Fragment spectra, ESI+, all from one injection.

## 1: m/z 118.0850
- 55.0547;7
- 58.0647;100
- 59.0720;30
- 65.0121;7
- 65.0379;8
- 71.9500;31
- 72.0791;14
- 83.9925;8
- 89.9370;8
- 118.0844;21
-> Ion formula C5H12NO2+; adduct and structure open. Class: Carboxylic acids and derivatives. Elutes at 121 s.

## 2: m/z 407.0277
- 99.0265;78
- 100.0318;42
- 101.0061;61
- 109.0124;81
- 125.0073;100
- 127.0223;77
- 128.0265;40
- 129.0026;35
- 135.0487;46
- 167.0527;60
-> Ion C18H10F3N2O4S+; neutral C18H9F3N2O4S, RDBE 14; structure open. Elutes at 127 s.

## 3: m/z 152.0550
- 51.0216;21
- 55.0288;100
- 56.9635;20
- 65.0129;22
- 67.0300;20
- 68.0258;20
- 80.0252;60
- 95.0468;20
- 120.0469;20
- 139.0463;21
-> Ion formula C5H6N5O+; adduct and structure open. Elutes at 145 s.

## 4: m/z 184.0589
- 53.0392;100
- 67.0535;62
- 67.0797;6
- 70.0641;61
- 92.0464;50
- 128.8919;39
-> Ion C8H10NO4+, likely [M+H]+ of C8H9NO4; structure open. Elutes at 164 s.

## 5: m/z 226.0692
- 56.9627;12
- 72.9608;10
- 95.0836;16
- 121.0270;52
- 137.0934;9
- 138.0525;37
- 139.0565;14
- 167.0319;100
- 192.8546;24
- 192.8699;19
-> Peaks explained: 167.0319 C8H7O4+, 121.0270 C7H5O2+. Ion formula C10H12NO5+; adduct and structure open. Elutes at 165 s.

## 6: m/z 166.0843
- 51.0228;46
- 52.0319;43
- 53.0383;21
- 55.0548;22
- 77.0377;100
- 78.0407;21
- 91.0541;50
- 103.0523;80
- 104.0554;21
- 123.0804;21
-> Ion formula C9H12NO2+; adduct and structure open. Elutes at 207 s.

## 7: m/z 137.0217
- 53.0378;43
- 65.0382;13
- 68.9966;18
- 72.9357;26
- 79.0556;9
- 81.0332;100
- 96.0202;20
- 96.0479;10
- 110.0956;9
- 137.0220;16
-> Ion formula C7H5O3+; adduct and structure open. Elutes at 209 s.

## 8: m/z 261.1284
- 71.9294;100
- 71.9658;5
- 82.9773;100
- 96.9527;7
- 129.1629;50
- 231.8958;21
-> No confident match or formula. Elutes at 270 s.

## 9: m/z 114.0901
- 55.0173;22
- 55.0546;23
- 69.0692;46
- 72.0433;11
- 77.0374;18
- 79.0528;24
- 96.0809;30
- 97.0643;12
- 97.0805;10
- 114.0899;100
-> Peaks explained: 97.0643 C6H9O+, 96.0809 C6H10N+, 79.0528 C6H7+, 69.0692 C5H9+, 55.0546 C4H7+, 55.0173 C3H3O+. Ion formula C6H12NO+; adduct and structure open. Elutes at 353 s.

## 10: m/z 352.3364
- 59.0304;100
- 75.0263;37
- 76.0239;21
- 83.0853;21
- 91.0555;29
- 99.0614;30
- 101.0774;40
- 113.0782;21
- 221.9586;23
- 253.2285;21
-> Not annotated. Elutes at 722 s.

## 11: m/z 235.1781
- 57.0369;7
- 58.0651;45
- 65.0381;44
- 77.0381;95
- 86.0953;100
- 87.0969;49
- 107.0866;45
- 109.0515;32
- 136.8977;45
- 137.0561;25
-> Ion C14H23N2O+, likely [M+H]+ of C14H22N2O; structure open. Class: Benzene and substituted derivatives. Elutes at 1192 s.

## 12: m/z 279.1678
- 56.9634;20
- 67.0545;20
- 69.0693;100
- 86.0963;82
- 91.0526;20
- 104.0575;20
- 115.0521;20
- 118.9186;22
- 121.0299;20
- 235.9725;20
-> Ion C15H23N2O3+, likely [M+H]+ of C15H22N2O3; structure open. Elutes at 1252 s.
Candidates for C15H22N2O3 [M+H]+, with the chance of each: H-Ile-Phe, CCC(C)C(N)C(=O)NC(Cc1ccccc1)C(=O)O: 11%; something else: 89%

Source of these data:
Organism or sample type: Brachypodium distachyon
MS platform: 6520 Quadrupole Time-of-Flight LC/MS
Strain: Bd21 and SBW25
Material: plant growth solution
Project: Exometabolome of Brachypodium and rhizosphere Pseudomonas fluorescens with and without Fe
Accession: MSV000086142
